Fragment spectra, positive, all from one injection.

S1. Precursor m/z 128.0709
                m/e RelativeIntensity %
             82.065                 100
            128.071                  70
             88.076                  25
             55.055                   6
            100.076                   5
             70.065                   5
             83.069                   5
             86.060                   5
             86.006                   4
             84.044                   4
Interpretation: C6H10NO2+; most likely C6H9NO2 as [M+H]+. No structure assigned. Likely class: Carboxylic acids and derivatives. tR 0.1 min.
Structure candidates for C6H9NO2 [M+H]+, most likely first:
- 2,3,4,5-tetrahydropyridine-2-carboxylic acid, O=C(O)C1CCCC=N1 0.07
- 4-methyl-2,3-dihydro-1H-pyrrole-2-carboxylic acid, CC1=CNC(C(=O)O)C1 0.06
- none of these 0.87
Peak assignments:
- m/z 128.071 precursor
- m/z 100.076 C5H10NO+ (CO lost)
- m/z 86.060 C4H8NO+ (C2H2O lost)
- m/z 82.065 C5H8N+ (CH2O2 lost)
- m/z 70.065 C4H8N+ (C2H2O2 lost)
- m/z 55.055 C4H7+ (C2H3NO2 lost)

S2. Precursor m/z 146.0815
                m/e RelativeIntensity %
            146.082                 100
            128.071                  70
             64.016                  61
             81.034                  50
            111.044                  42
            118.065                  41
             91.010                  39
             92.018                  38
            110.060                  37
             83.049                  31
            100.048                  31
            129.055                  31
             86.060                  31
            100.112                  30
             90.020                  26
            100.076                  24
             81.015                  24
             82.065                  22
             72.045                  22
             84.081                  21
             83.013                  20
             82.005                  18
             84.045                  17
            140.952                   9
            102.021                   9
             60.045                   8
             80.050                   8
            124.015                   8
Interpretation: Composition C6H12NO3+; not identified further. tR 0.2 min.
Peak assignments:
- m/z 146.082 precursor
- m/z 129.055 C6H9O3+ (NH3 lost)
- m/z 128.071 C6H10NO2+ (H2O lost)
- m/z 111.044 C6H7O2+ (H2O + NH3 lost)
- m/z 110.060 C6H8NO+ (2 H2O lost)
- m/z 100.076 C5H10NO+ (CH2O2 lost)
- m/z 90.020 C2H4NO3+ (C4H8 lost)
- m/z 86.060 C4H8NO+ (C2H4O2 lost)
- m/z 84.081 C5H10N+ (CH2O3 lost)
- m/z 84.045 C4H6NO+ (C2H6O2 lost)
- m/z 83.049 C5H7O+ (CH5NO2 lost)
- m/z 83.013 C4H3O2+ (C2H9NO lost)
- m/z 82.065 C5H8N+ (CH2O2 + H2O lost)
- m/z 82.005 C4H2O2+•
- m/z 81.034 C5H5O+ (CH7NO2 lost)
- m/z 80.050 C5H6N+ (CH6O3 lost)
- m/z 72.045 C3H6NO+ (C3H6O2 lost)
- m/z 60.045 C2H6NO+ (C4H6O2 lost)

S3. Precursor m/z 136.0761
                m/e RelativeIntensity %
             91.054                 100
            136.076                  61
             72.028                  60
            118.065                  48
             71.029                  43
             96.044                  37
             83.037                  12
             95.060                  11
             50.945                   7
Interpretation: Composition C8H10NO+; not identified further. tR 0.3 min.
Peak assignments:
- m/z 136.076 precursor
- m/z 118.065 C8H8N+ (H2O lost)
- m/z 96.044 C5H6NO+ (C3H4 lost)
- m/z 91.054 C7H7+ (CH3NO lost)

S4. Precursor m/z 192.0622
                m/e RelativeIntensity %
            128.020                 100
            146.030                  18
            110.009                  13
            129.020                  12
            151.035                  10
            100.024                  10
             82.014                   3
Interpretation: Unassigned. tR 0.4 min.

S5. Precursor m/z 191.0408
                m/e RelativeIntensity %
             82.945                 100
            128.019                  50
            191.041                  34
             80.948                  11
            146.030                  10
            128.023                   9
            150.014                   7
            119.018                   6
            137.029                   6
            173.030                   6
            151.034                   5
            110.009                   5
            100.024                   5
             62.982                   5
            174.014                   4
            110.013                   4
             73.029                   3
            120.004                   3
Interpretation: No confident match or formula. tR 0.5 min.

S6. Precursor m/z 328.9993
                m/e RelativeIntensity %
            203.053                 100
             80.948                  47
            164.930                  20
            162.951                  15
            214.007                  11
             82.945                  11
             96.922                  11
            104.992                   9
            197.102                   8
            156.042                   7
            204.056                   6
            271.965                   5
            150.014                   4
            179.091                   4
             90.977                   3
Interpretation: No confident match or formula. tR 0.5 min.

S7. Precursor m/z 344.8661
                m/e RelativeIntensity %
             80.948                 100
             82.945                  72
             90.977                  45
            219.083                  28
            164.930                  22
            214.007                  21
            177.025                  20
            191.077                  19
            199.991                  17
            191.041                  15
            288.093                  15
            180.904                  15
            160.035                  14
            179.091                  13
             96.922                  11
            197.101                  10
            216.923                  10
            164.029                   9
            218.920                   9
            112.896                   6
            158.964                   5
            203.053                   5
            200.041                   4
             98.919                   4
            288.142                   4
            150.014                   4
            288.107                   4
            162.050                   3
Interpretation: Unassigned. tR 0.5 min.

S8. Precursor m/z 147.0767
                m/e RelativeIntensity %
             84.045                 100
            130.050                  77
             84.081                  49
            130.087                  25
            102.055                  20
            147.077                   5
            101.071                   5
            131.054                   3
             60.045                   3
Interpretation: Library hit: Glutamine; C5H10N2O3; [M+H]+; N=C(O)CCC(N)C(=O)O. No standard was run, so an isomer is possible. Class: Organic acids and derivatives / Carboxylic acids and derivatives. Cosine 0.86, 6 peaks. tR 0.5 min.
Peak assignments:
- m/z 147.077 precursor
- m/z 130.050 C5H8NO3+ (NH3 lost)
- m/z 102.055 C4H8NO2+ (CH3NO lost)
- m/z 101.071 C4H9N2O+ (CH2O2 lost)
- m/z 84.045 C4H6NO+ (CH5NO2 lost)

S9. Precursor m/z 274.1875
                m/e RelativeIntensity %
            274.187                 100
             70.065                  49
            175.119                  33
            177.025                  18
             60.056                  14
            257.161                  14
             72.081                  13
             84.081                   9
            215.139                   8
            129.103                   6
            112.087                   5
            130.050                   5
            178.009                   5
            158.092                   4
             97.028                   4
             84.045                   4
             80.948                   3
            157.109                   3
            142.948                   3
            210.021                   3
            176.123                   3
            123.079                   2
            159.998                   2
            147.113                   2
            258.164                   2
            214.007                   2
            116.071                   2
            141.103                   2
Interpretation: C11H24N5O3+; most likely C11H23N5O3 as [M+H]+. No structure assigned. Likely class: Carboxylic acids and derivatives. tR 0.6 min.
Structure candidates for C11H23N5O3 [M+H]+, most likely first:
- Arg-Val, CC(C)C(NC(=O)C(N)CCCNC(=N)N)C(=O)O 0.06
- Valylarginine, CC(C)C(N)C(=O)NC(CCCNC(=N)N)C(=O)O 0.04
- none of these 0.90
Peak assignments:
- m/z 274.187 precursor
- m/z 257.161 C11H21N4O3+ (NH3 lost)
- m/z 215.139 C10H19N2O3+ (CH5N3 lost)
- m/z 175.119 C6H15N4O2+ (C5H9NO lost)
- m/z 158.092 C6H12N3O2+
- m/z 157.109 C6H13N4O+
- m/z 130.050 C5H8NO3+
- m/z 129.103 C6H13N2O+
- m/z 112.087 C5H10N3+
- m/z 97.028 C5H5O2+
- m/z 84.081 C5H10N+
- m/z 84.045 C4H6NO+
- m/z 72.081 C4H10N+
- m/z 70.065 C4H8N+

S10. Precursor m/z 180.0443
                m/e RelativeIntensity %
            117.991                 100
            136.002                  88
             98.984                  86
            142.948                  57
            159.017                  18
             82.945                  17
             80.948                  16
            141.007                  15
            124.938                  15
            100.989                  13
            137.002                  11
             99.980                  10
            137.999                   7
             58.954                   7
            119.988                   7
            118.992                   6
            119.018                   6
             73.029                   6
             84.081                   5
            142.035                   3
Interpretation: Unassigned. tR 0.6 min.

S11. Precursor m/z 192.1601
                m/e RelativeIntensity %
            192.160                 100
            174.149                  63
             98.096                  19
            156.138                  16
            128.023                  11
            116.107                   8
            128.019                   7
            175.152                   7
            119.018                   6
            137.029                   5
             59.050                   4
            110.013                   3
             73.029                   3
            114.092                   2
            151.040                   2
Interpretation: [M+H]+ of C9H21NO3. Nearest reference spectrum Triisopropanolamine, C(C(C)O)N(CC(C)O)CC(C)O; the fit is partial, so an isomer is as likely. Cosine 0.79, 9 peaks. tR 0.6 min.
Peak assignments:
- m/z 192.160 precursor
- m/z 174.149 C9H20NO2+ (H2O lost)
- m/z 156.138 C9H18NO+ (2 H2O lost)
- m/z 116.107 C6H14NO+ (C3H8O2 lost)
- m/z 114.092 C6H12NO+ (C3H10O2 lost)
- m/z 98.096 C6H12N+ (C3H10O3 lost)
- m/z 59.050 C3H7O+

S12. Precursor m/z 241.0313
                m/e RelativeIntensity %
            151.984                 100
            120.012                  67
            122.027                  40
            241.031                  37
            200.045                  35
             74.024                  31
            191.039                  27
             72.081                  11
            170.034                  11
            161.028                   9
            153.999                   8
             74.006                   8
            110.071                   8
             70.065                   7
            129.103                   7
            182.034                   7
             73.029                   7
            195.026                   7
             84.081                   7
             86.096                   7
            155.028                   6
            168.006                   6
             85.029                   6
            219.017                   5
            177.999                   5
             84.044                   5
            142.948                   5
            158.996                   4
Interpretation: Level 3: C6H12N2O4S2 | [M+H]+ | Cystine or isomer | NC(CSSCC(N)C(=O)O)C(=O)O. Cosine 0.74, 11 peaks. tR 0.6 min.
Peak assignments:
- m/z 241.031 precursor
- m/z 195.026 C5H11N2O2S2+ (CH2O2 lost)
- m/z 177.999 C5H8NO2S2+ (CH5NO2 lost)
- m/z 153.999 C3H8NO2S2+ (C3H5NO2 lost)
- m/z 151.984 C3H6NO2S2+ (C3H7NO2 lost)
- m/z 122.027 C3H8NO2S+
- m/z 120.012 C3H6NO2S+
- m/z 74.024 C2H4NO2+
- m/z 74.006 C2H4NS+

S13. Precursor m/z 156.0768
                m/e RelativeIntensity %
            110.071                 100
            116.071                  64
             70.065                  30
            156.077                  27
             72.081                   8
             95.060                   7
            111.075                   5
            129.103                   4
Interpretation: Composition C6H10N3O2+; not identified further. Likely class: Carboxylic acids and derivatives. tR 0.6 min.
Peak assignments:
- m/z 156.077 precursor
- m/z 116.071 C5H10NO2+ (CN2 lost)
- m/z 110.071 C5H8N3+ (CH2O2 lost)
- m/z 95.060 C5H7N2+ (CH3NO2 lost)
- m/z 72.081 C4H10N+ (C2N2O2 lost)
- m/z 70.065 C4H8N+ (C2H2N2O2 lost)

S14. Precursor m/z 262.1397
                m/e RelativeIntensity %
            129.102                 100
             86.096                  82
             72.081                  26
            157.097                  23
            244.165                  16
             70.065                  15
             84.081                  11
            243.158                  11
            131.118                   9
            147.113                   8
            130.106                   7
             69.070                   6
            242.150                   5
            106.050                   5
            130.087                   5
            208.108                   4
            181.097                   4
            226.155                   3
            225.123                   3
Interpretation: C10H20N3O5+; most likely C10H19N3O5 as [M+H]+. No structure assigned. tR 0.6 min.
Peak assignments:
- m/z 208.108 C10H14N3O2+ (3 H2O lost)
- m/z 157.097 C7H13N2O2+
- m/z 147.113 C6H15N2O2+
- m/z 131.118 C6H15N2O+
- m/z 130.087 C6H12NO2+
- m/z 129.102 C6H13N2O+
- m/z 106.050 C3H8NO3+
- m/z 86.096 C5H12N+
- m/z 84.081 C5H10N+
- m/z 72.081 C4H10N+
- m/z 70.065 C4H8N+
- m/z 69.070 C5H9+

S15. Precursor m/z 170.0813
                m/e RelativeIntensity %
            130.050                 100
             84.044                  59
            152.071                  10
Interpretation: Composition C8H12NO3+; not identified further. tR 0.6 min.
Peak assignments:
- m/z 152.071 C8H10NO2+ (H2O lost)
- m/z 130.050 C5H8NO3+ (C3H4 lost)
- m/z 84.044 C4H6NO+ (C4H6O2 lost)

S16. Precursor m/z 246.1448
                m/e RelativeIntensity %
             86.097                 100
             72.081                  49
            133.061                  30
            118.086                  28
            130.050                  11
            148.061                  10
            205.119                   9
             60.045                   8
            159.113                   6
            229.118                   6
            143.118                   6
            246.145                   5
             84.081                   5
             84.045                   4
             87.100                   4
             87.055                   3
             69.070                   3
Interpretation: Composition C10H20N3O4+; not identified further. tR 0.6 min.
Peak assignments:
- m/z 246.145 precursor
- m/z 229.118 C10H17N2O4+ (NH3 lost)
- m/z 205.119 C8H17N2O4+ (C2H3N lost)
- m/z 159.113 C7H15N2O2+ (C3H5NO2 lost)
- m/z 148.061 C5H10NO4+ (C5H10N2 lost)
- m/z 143.118 C7H15N2O+
- m/z 133.061 C4H9N2O3+
- m/z 130.050 C5H8NO3+
- m/z 118.086 C5H12NO2+
- m/z 86.097 C5H12N+
- m/z 84.081 C5H10N+
- m/z 84.045 C4H6NO+
- m/z 72.081 C4H10N+
- m/z 60.045 C2H6NO+

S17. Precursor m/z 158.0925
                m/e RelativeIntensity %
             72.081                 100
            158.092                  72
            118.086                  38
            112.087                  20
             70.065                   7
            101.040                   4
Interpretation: Composition C6H12N3O2+; not identified further. tR 0.6 min.
Peak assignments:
- m/z 158.092 precursor
- m/z 118.086 C5H12NO2+ (CN2 lost)
- m/z 112.087 C5H10N3+ (CH2O2 lost)
- m/z 72.081 C4H10N+ (C2H2N2O2 lost)
- m/z 70.065 C4H8N+ (C2H4N2O2 lost)

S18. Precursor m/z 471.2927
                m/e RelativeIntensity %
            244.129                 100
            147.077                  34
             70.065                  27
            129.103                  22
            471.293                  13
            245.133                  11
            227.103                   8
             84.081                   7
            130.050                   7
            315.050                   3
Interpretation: C21H39N6O6+; most likely C21H38N6O6 as [M+H]+. No structure assigned. Likely class: Carboxylic acids and derivatives. tR 0.7 min.
Structure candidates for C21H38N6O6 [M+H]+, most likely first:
- CC(C)C(NC(=O)C(N)CCCCN)C(=O)N1CCCC1C(=O)NC(CCC(N)=O)C(=O)O (in silico) 0.20
- none of these 0.80
Peak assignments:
- m/z 471.293 precursor
- m/z 244.129 C10H18N3O4+
- m/z 227.103 C10H15N2O4+
- m/z 147.077 C5H11N2O3+
- m/z 130.050 C5H8NO3+
- m/z 129.103 C6H13N2O+
- m/z 84.081 C5H10N+
- m/z 70.065 C4H8N+

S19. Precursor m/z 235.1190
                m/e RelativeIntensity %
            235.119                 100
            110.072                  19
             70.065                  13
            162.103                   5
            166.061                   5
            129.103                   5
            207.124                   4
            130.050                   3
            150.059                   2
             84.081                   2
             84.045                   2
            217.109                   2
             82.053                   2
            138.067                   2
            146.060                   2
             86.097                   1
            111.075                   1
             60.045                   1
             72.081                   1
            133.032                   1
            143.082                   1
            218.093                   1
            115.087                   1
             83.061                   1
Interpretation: Tentative: Cyclo(his-pro) (C11H14N4O2, [M+H]+), C1(=O)NC(Cc2cnc[nH]2)C(=O)N2CCCC12, or a close isomer. Belongs to Carboxylic acids and derivatives. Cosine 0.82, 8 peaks. tR 0.7 min.
Peak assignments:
- m/z 235.119 precursor
- m/z 217.109 C11H13N4O+ (H2O lost)
- m/z 207.124 C10H15N4O+ (CO lost)
- m/z 166.061 C7H8N3O2+ (C4H7N lost)
- m/z 162.103 C9H12N3+ (C2H3NO2 lost)
- m/z 138.067 C6H8N3O+ (C5H7NO lost)
- m/z 110.072 C5H8N3+
- m/z 70.065 C4H8N+

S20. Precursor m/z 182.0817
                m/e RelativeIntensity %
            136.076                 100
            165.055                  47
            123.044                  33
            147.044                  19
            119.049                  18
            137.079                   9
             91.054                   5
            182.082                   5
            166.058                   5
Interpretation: Putatively Tyrosine (C9H11NO3, [M+H]+): NC(Cc1ccc(O)cc1)C(=O)O. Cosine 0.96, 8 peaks. tR 0.7 min.
Peak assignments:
- m/z 182.082 precursor
- m/z 165.055 C9H9O3+ (NH3 lost)
- m/z 147.044 C9H7O2+ (H2O + NH3 lost)
- m/z 136.076 C8H10NO+ (CH2O2 lost)
- m/z 123.044 C7H7O2+ (C2H5NO lost)
- m/z 119.049 C8H7O+ (CH5NO2 lost)
- m/z 91.054 C7H7+ (C2H5NO3 lost)

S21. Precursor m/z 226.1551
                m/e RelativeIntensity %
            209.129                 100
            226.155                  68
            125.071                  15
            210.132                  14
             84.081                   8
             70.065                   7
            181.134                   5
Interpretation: C11H20N3O2+; most likely C11H19N3O2 as [M+H]+. No structure assigned. tR 0.7 min.
Structure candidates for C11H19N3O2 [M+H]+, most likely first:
- NCCCCC1NC(=O)C2CCCN2C1=O 0.40
- none of these 0.60
Peak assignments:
- m/z 226.155 precursor
- m/z 209.129 C11H17N2O2+ (NH3 lost)
- m/z 181.134 C10H17N2O+ (CH3NO lost)
- m/z 125.071 C6H9N2O+
- m/z 84.081 C5H10N+
- m/z 70.065 C4H8N+

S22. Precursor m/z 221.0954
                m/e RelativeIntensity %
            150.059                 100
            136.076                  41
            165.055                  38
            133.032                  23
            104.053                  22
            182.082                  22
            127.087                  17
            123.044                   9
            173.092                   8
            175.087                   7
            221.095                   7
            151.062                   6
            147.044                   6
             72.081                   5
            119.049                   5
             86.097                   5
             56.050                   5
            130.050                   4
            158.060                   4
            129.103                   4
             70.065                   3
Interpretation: C8H17N2O3S+; most likely C8H16N2O3S as [M+H]+. No structure assigned. tR 0.7 min.
Structure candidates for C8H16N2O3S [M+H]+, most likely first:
- Alanyl-methionine, CSCCC(NC(=O)C(C)N)C(=O)O 0.44
- none of these 0.56
Peak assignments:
- m/z 221.095 precursor
- m/z 173.092 C7H13N2O3+ (CH4S lost)
- m/z 150.059 C5H12NO2S+ (C3H5NO lost)
- m/z 136.076 C8H10NO+ (H7NO2S lost)
- m/z 133.032 C5H9O2S+ (C3H8N2O lost)
- m/z 130.050 C5H8NO3+ (C3H9NS lost)
- m/z 127.087 C6H11N2O+ (C2H6O2S lost)
- m/z 123.044 C7H7O2+ (CH10N2OS lost)
- m/z 119.049 C8H7O+
- m/z 104.053 C4H10NS+
- m/z 86.097 C5H12N+
- m/z 72.081 C4H10N+
- m/z 56.050 C3H6N+

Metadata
Organism: Staphylococcus aureus
Mass spectrometer: Q Exactive
Preparation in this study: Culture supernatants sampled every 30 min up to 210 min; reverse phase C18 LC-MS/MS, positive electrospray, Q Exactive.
Time: 030 min
Material: culture supernatant
Method: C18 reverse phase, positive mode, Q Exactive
Medium: RPMI + 10% LB
Study: U01 ReDU-MS2 Staphylococcus Aureus USA300 Orbitrap Tandem MS
MassIVE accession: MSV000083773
